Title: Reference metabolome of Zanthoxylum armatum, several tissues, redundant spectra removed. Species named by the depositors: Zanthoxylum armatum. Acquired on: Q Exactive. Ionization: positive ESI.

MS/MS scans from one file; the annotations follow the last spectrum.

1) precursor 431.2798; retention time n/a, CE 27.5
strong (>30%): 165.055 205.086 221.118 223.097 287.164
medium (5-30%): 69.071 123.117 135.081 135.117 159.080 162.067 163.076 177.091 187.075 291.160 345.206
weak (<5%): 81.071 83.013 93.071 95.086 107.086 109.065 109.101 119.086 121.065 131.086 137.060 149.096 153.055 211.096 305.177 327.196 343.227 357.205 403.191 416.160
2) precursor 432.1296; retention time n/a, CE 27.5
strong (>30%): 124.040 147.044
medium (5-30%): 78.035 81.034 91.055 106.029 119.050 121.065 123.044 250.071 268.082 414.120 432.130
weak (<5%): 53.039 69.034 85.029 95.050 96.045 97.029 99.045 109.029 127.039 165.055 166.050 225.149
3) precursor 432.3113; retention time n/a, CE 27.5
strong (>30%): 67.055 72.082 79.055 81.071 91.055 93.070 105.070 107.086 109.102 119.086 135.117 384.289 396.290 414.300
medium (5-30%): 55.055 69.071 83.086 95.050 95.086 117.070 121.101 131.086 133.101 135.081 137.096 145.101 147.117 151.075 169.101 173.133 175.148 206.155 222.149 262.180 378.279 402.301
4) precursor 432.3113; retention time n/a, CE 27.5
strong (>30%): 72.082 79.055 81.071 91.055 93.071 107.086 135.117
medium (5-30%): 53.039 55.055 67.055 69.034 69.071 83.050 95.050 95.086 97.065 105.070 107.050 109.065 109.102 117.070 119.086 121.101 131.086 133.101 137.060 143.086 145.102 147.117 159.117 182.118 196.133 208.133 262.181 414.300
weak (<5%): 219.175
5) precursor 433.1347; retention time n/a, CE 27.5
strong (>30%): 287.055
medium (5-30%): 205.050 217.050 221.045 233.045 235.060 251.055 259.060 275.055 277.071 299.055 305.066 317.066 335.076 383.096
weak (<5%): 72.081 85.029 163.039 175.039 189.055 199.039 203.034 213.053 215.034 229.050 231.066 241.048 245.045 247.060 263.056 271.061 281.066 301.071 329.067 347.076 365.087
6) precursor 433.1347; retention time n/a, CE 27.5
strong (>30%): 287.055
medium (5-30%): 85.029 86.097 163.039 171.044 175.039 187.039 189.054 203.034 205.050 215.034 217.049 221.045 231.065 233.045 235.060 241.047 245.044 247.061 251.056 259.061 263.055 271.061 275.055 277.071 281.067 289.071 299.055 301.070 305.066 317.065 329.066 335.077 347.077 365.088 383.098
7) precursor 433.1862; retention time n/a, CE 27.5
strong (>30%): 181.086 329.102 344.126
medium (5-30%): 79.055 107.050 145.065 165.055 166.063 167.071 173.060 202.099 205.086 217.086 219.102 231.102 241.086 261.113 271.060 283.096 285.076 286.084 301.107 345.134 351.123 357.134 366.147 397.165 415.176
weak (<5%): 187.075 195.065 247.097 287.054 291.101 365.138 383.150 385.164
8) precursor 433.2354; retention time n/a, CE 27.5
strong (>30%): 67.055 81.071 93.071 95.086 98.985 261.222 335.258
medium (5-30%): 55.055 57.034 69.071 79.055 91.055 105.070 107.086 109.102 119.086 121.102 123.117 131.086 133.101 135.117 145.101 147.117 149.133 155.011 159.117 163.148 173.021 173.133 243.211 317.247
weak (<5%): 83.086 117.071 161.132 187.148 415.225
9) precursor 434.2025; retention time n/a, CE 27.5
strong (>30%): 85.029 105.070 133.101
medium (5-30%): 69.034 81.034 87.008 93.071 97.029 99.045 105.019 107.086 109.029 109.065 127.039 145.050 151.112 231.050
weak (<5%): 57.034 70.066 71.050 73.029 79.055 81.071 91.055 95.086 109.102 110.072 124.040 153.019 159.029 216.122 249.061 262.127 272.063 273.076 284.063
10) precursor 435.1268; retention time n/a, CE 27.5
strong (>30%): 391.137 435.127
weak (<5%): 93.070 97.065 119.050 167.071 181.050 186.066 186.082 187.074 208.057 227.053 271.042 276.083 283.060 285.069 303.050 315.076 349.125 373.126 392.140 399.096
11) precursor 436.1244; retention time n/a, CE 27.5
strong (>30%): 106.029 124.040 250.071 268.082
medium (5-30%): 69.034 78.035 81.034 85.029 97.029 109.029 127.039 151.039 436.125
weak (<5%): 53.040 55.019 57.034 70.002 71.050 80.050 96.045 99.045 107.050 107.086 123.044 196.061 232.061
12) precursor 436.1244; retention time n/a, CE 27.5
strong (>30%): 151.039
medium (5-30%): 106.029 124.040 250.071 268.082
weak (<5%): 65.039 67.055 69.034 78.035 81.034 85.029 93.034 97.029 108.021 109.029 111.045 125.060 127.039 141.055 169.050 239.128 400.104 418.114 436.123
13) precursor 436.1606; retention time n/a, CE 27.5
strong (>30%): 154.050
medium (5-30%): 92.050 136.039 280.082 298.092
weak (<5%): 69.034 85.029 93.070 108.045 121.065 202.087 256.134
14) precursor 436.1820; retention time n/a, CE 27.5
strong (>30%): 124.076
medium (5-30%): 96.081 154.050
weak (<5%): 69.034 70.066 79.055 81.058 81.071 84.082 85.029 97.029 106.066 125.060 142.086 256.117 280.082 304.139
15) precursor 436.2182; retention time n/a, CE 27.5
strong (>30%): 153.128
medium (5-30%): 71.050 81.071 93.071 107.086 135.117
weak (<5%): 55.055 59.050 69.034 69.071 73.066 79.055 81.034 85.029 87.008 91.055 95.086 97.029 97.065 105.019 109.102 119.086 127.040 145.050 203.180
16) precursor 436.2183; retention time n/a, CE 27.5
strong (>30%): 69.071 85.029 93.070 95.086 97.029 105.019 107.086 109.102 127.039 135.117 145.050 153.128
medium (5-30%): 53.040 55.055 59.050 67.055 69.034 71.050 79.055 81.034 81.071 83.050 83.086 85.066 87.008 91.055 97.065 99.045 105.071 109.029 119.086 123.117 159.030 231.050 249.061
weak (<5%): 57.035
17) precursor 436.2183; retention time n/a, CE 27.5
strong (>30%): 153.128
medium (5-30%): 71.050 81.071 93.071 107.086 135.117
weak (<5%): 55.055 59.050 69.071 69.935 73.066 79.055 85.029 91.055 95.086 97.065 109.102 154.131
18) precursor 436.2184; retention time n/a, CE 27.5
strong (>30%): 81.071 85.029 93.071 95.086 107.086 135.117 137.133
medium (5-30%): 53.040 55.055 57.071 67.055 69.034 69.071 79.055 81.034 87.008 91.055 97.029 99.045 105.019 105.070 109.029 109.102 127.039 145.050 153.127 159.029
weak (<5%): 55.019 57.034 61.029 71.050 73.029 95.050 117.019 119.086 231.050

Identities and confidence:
1 (431.2798): The ion is C26H39O5+.
Peak assignments: 345.206: C21H29O4+ loss of C5H10O; 291.160: C17H23O4+; 287.164: C18H23O3+; 223.097: C12H15O4+; 221.118: C13H17O3+; 205.086: C12H13O3+; 187.075: C12H11O2+; 177.091: C11H13O2+; 165.055: C9H9O3+; 163.076: C10H11O2+; 159.080: C11H11O+; 149.096: C10H13O+; 137.060: C8H9O2+; 135.117: C10H15+; 135.081: C9H11O+; 123.117: C9H15+; 107.086: C8H11+; 93.071: C7H9+; 83.013: C4H3O2+; 69.071: C5H9+
2 (432.1296): Likely formula C21H21NO9 ([M+H]+, ion C21H22NO9+). Estimated probability 0.91.
Peak assignments: 432.130: C21H22NO9+ precursor; 414.120: C21H20NO8+ loss of H2O; 268.082: C12H14NO6+; 250.071: C12H12NO5+; 147.044: C9H7O2+; 124.040: C6H6NO2+; 123.044: C7H7O2+; 121.065: C8H9O+; 119.050: C8H7O+; 106.029: C6H4NO+; 91.055: C7H7+; 81.034: C5H5O+; 78.035: C5H4N+
Structure candidates for C21H21NO9 [M+H]+, most likely first: 15% O=C(C=Cc1ccc(O)cc1)OC1OC(COC(=O)c2cccnc2)C(O)C(O)C1O (in silico); 4% O=C(C=Cc1ccc(O)cc1)OCC1OC(OC(=O)c2cccnc2)C(O)C(O)C1O (in silico); 81% something else
3 (432.3113): The ion is C26H42NO4+. Estimated probability 0.99.
Peak assignments: 414.300: C26H40NO3+ loss of H2O; 402.301: C25H40NO3+ loss of CH2O; 396.290: C26H38NO2+ loss of 2 H2O; 384.289: C25H38NO2+ loss of CH4O2; 378.279: C26H36NO+ loss of 3 H2O; 262.180: C16H24NO2+; 222.149: C13H20NO2+; 206.155: C13H20NO+; 175.148: C13H19+; 173.133: C13H17+; 169.101: C13H13+; 151.075: C9H11O2+; 147.117: C11H15+; 145.101: C11H13+; 137.096: C9H13O+; 135.117: C10H15+; 135.081: C9H11O+; 133.101: C10H13+; 131.086: C10H11+; 121.101: C9H13+; 119.086: C9H11+; 117.070: C9H9+; 109.102: C8H13+; 107.086: C8H11+; 105.070: C8H9+; 95.086: C7H11+; 95.050: C6H7O+; 93.070: C7H9+; 91.055: C7H7+; 83.086: C6H11+; 81.071: C6H9+; 79.055: C6H7+; 72.082: C4H10N+; 69.071: C5H9+; 67.055: C5H7+; 55.055: C4H7+
4 (432.3113): The ion is C26H42NO4+. Estimated probability 1.00.
Peak assignments: 414.300: C26H40NO3+ loss of H2O; 262.181: C16H24NO2+; 219.175: C15H23O+; 208.133: C12H18NO2+; 196.133: C11H18NO2+; 182.118: C10H16NO2+; 159.117: C12H15+; 147.117: C11H15+; 145.102: C11H13+; 143.086: C11H11+; 137.060: C8H9O2+; 135.117: C10H15+; 133.101: C10H13+; 131.086: C10H11+; 121.101: C9H13+; 119.086: C9H11+; 117.070: C9H9+; 109.102: C8H13+; 109.065: C7H9O+; 107.086: C8H11+; 107.050: C7H7O+; 105.070: C8H9+; 97.065: C6H9O+; 95.086: C7H11+; 95.050: C6H7O+; 93.071: C7H9+; 91.055: C7H7+; 83.050: C5H7O+; 81.071: C6H9+; 79.055: C6H7+; 72.082: C4H10N+; 69.071: C5H9+; 69.034: C4H5O+; 67.055: C5H7+; 55.055: C4H7+; 53.039: C4H5+
5 (433.1347): Likely formula C18H24O12 ([M+H]+, ion C18H25O12+). Estimated probability 0.98.
Peak assignments: 365.087: C17H17O9+ loss of CH8O3; 335.076: C16H15O8+ loss of C2H10O4; 329.067: C17H13O7+; 317.066: C16H13O7+; 305.066: C15H13O7+; 299.055: C16H11O6+; 287.055: C15H11O6+; 281.066: C13H13O7+; 251.055: C12H11O6+; 235.060: C12H11O5+; 233.045: C12H9O5+; 231.066: C13H11O4+; 221.045: C11H9O5+; 217.050: C12H9O4+; 215.034: C12H7O4+; 205.050: C11H9O4+; 203.034: C11H7O4+; 175.039: C10H7O3+
6 (433.1347): Likely formula C18H24O12 ([M+H]+, ion C18H25O12+). Estimated probability 0.98.
Peak assignments: 383.098: C17H19O10+ loss of CH6O2; 365.088: C17H17O9+ loss of CH8O3; 347.077: C17H15O8+ loss of CH10O4; 335.077: C16H15O8+ loss of C2H10O4; 329.066: C17H13O7+; 305.066: C15H13O7+; 299.055: C16H11O6+; 289.071: C15H13O6+; 287.055: C15H11O6+; 281.067: C13H13O7+; 271.061: C15H11O5+; 251.056: C12H11O6+; 235.060: C12H11O5+; 233.045: C12H9O5+; 231.065: C13H11O4+; 221.045: C11H9O5+; 217.049: C12H9O4+; 215.034: C12H7O4+; 205.050: C11H9O4+; 203.034: C11H7O4+; 189.054: C11H9O3+; 187.039: C11H7O3+; 175.039: C10H7O3+; 171.044: C11H7O2+; 163.039: C9H7O3+; 85.029: C4H5O2+
7 (433.1862): Likely formula C23H28O8 ([M+H]+, ion C23H29O8+). Estimated probability 0.86.
Peak assignments: 415.176: C23H27O7+ loss of H2O; 397.165: C23H25O6+ loss of 2 H2O; 383.150: C22H23O6+ loss of CH6O2; 365.138: C22H21O5+ loss of CH8O3; 357.134: C20H21O6+ loss of C3H8O2; 351.123: C21H19O5+ loss of C2H10O3; 345.134: C19H21O6+ loss of C4H8O2; 344.126: C19H20O6+•; 329.102: C18H17O6+; 301.107: C17H17O5+; 285.076: C16H13O5+; 283.096: C17H15O4+; 261.113: C15H17O4+; 247.097: C14H15O4+; 241.086: C15H13O3+; 231.102: C14H15O3+; 219.102: C13H15O3+; 217.086: C13H13O3+; 205.086: C12H13O3+; 195.065: C10H11O4+; 187.075: C12H11O2+; 181.086: C10H13O3+; 173.060: C11H9O2+; 167.071: C9H11O3+; 165.055: C9H9O3+; 145.065: C10H9O+; 107.050: C7H7O+; 79.055: C6H7+
Structure candidates for C23H28O8 [M+H]+, most likely first: 33% De-4'-O-methylyangambin, COc1cc(C2OCC3C(c4cc(OC)c(OC)c(OC)c4)OCC23)cc(OC)c1O; 5% COc1cc2c(c(OC)c1OC)-c1c(cc3c(c1OC)OCO3)CC(CO)C(CO)C2; 4% COc1cc(C2OCC3C(c4cc(OC)c(OC)c(OC)c4)OCC23)cc(O)c1OC; 58% something else
8 (433.2354): Likely formula C21H37O7P ([M+H]+, ion C21H38O7P+). Likely class: Glycerophospholipids. Estimated probability 0.92.
Peak assignments: 335.258: C21H35O3+ loss of H3PO4; 261.222: C18H29O+; 243.211: C18H27+; 173.133: C13H17+; 173.021: C3H10O6P+; 163.148: C12H19+; 161.132: C12H17+; 159.117: C12H15+; 155.011: C3H8O5P+; 149.133: C11H17+; 147.117: C11H15+; 145.101: C11H13+; 135.117: C10H15+; 133.101: C10H13+; 131.086: C10H11+; 123.117: C9H15+; 121.102: C9H13+; 119.086: C9H11+; 117.071: C9H9+; 109.102: C8H13+; 107.086: C8H11+; 105.070: C8H9+; 98.985: H4O4P+; 95.086: C7H11+; 93.071: C7H9+; 91.055: C7H7+; 83.086: C6H11+; 81.071: C6H9+; 79.055: C6H7+; 69.071: C5H9+; 67.055: C5H7+; 57.034: C3H5O+; 55.055: C4H7+
9 (434.2025): Likely formula C19H28O10 ([M+NH4]+, ion C19H32NO10+).
Peak assignments: 231.050: C9H11O7+; 159.029: C6H7O5+; 151.112: C10H15O+; 145.050: C6H9O4+; 133.101: C10H13+; 127.039: C6H7O3+; 109.065: C7H9O+; 109.029: C6H5O2+; 107.086: C8H11+; 105.070: C8H9+; 105.019: C3H5O4+; 99.045: C5H7O2+; 97.029: C5H5O2+; 93.071: C7H9+; 91.055: C7H7+; 87.008: C3H3O3+; 85.029: C4H5O2+; 81.034: C5H5O+; 69.034: C4H5O+
10 (435.1268): Likely formula C19H24O10 ([M+Na]+, ion C19H24NaO10+). Estimated probability 0.96.
Peak assignments: 435.127: C19H24NaO10+ precursor; 391.137: C18H24NaO8+ loss of CO2; 227.053: C8H12NaO6+
Structure candidates for C19H24O10 [M+Na]+, most likely first: 45% C=CCc1ccc(OC2OC(COC(=O)CC(=O)O)C(O)C(O)C2O)c(OC)c1; 55% something else
11 (436.1244): Likely formula C20H21NO10 ([M+H]+, ion C20H22NO10+).
Peak assignments: 436.125: C20H22NO10+ precursor; 268.082: C12H14NO6+; 250.071: C12H12NO5+; 151.039: C8H7O3+; 127.039: C6H7O3+; 124.040: C6H6NO2+; 109.029: C6H5O2+; 106.029: C6H4NO+; 97.029: C5H5O2+; 85.029: C4H5O2+; 81.034: C5H5O+; 78.035: C5H4N+; 69.034: C4H5O+
12 (436.1244): The ion is C20H22NO10+.
Peak assignments: 436.123: C20H22NO10+ precursor; 418.114: C20H20NO9+ loss of H2O; 268.082: C12H14NO6+; 250.071: C12H12NO5+; 151.039: C8H7O3+; 124.040: C6H6NO2+; 106.029: C6H4NO+
13 (436.1606): The ion is C21H26NO9+.
Peak assignments: 298.092: C13H16NO7+; 280.082: C13H14NO6+; 154.050: C7H8NO3+; 136.039: C7H6NO2+; 121.065: C8H9O+; 92.050: C6H6N+
14 (436.1820): Tentative composition C18H30NO11+. Estimated probability 0.89.
Peak assignments: 154.050: C7H8NO3+; 124.076: C7H10NO+; 96.081: C6H10N+
15 (436.2182): Likely formula C19H30O10 ([M+NH4]+, ion C19H34NO10+). Estimated probability 1.00.
Peak assignments: 153.128: C10H17O+; 135.117: C10H15+; 107.086: C8H11+; 93.071: C7H9+; 81.071: C6H9+; 71.050: C4H7O+
16 (436.2183): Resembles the [M+NH4]+ spectrum of 2-[(2E)-4-hydroxy-3,7-dimethylocta-2,6-dienoxy]-6-(hydroxymethyl)oxane-3,4,5-triol (CC(C)=CCC(O)C(C)=CCOC1OC(CO)C(O)C(O)C1O, m/z 350.2173); the precursor differs by +C3H2O3. Ion C19H34NO10+, neutral C19H30O10. Reads as a malonyl group added. The link is tentative.
Peak assignments: 249.061: C9H13O8+; 231.050: C9H11O7+; 159.030: C6H7O5+; 153.128: C10H17O+; 145.050: C6H9O4+; 135.117: C10H15+; 127.039: C6H7O3+; 123.117: C9H15+; 119.086: C9H11+; 109.102: C8H13+; 109.029: C6H5O2+; 107.086: C8H11+; 105.071: C8H9+; 97.065: C6H9O+; 97.029: C5H5O2+; 95.086: C7H11+; 93.070: C7H9+; 91.055: C7H7+; 85.066: C5H9O+; 85.029: C4H5O2+; 83.050: C5H7O+; 81.071: C6H9+; 81.034: C5H5O+; 79.055: C6H7+; 71.050: C4H7O+; 69.071: C5H9+; 69.034: C4H5O+; 67.055: C5H7+; 59.050: C3H7O+; 57.035: C3H5O+; 55.055: C4H7+; 53.040: C4H5+
17 (436.2183): Likely formula C19H30O10 ([M+NH4]+, ion C19H34NO10+).
Peak assignments: 153.128: C10H17O+; 135.117: C10H15+; 107.086: C8H11+; 93.071: C7H9+; 81.071: C6H9+; 73.066: C4H9O+; 71.050: C4H7O+
18 (436.2184): Level 3: related to the [M+NH4]+ ion of 2-[(2E)-4-hydroxy-3,7-dimethylocta-2,6-dienoxy]-6-(hydroxymethyl)oxane-3,4,5-triol, CC(C)=CCC(O)C(C)=CCOC1OC(CO)C(O)C(O)C1O, with +C3H2O3 (+86.0004 Da). Likely C19H30O10, observed as [M+NH4]+. Most simply a malonyl group added, position undetermined. The link is tentative.
Peak assignments: 231.050: C9H11O7+; 159.029: C6H7O5+; 153.127: C10H17O+; 145.050: C6H9O4+; 137.133: C10H17+; 135.117: C10H15+; 127.039: C6H7O3+; 119.086: C9H11+; 109.102: C8H13+; 109.029: C6H5O2+; 107.086: C8H11+; 105.070: C8H9+; 97.029: C5H5O2+; 95.086: C7H11+; 95.050: C6H7O+; 93.071: C7H9+; 91.055: C7H7+; 85.029: C4H5O2+; 81.071: C6H9+; 81.034: C5H5O+; 79.055: C6H7+; 73.029: C3H5O2+; 71.050: C4H7O+; 69.071: C5H9+; 69.034: C4H5O+; 67.055: C5H7+; 61.029: C2H5O2+; 57.034: C3H5O+; 55.055: C4H7+; 55.019: C3H3O+; 53.040: C4H5+
